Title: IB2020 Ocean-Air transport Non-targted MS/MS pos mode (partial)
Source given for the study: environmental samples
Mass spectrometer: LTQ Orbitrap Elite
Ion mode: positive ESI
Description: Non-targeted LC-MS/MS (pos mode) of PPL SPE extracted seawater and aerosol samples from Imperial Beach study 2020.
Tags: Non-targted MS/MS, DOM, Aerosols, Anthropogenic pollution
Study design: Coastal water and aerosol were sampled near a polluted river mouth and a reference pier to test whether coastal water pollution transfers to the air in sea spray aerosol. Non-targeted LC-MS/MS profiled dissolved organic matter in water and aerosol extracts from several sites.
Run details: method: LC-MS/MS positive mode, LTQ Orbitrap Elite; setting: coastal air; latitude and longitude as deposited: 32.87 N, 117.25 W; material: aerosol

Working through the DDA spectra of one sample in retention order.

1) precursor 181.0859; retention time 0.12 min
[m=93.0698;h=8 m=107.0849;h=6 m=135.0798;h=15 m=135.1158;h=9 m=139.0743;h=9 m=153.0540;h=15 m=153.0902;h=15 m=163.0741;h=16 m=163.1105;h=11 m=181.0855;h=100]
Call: The ion is C10H13O3+. Estimated probability 1.00.
Peak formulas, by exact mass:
93.0698 C7H9+ (loss of C3H4O3)
107.0849 C8H11+ (loss of C2H2O3)
135.0798 C9H11O+ (loss of CH2O2)
139.0743 C8H11O2+ (loss of C2H2O)
153.0540 C8H9O3+ (loss of C2H4)
153.0902 C9H13O2+ (loss of CO)
163.0741 C10H11O2+ (loss of H2O)
181.0855 C10H13O3+ precursor

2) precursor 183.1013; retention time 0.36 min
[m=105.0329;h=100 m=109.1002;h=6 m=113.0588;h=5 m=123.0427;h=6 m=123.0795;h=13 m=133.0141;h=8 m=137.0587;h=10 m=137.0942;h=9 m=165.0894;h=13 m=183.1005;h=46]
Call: C10H15O3+; most likely C10H14O3 as [M+H]+. No structure assigned. Estimated probability 0.95.
Peak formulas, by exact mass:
105.0329 C7H5O+ (loss of C3H10O2)
109.1002 C8H13+ (loss of C2H2O3)
113.0588 C6H9O2+ (loss of C4H6O)
123.0795 C8H11O+ (loss of C2H4O2)
137.0587 C8H9O2+ (loss of C2H6O)
183.1005 C10H15O3+ precursor

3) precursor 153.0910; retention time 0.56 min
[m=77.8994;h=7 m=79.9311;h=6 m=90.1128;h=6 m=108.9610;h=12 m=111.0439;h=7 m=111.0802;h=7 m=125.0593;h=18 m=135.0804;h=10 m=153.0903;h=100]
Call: The ion is C9H13O2+. Estimated probability 0.94.
Peak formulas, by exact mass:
111.0439 C6H7O2+ (loss of C3H6)
111.0802 C7H11O+ (loss of C2H2O)
125.0593 C7H9O2+ (loss of C2H4)
135.0804 C9H11O+ (loss of H2O)
153.0903 C9H13O2+ precursor
Possible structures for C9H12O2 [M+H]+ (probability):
2,3,4,6,7,8-hexahydrochromen-5-one, O=C1CCCC2=C1CCCO2, p=12%
7-ethoxycyclohepta-1,3,6-trien-1-ol, CCOC1=CCC=CC=C1O, p=5%
4-cyclopentyl-1,2-dioxine, C1=CC(C2CCCC2)=COO1, p=4%
something else, p=79%
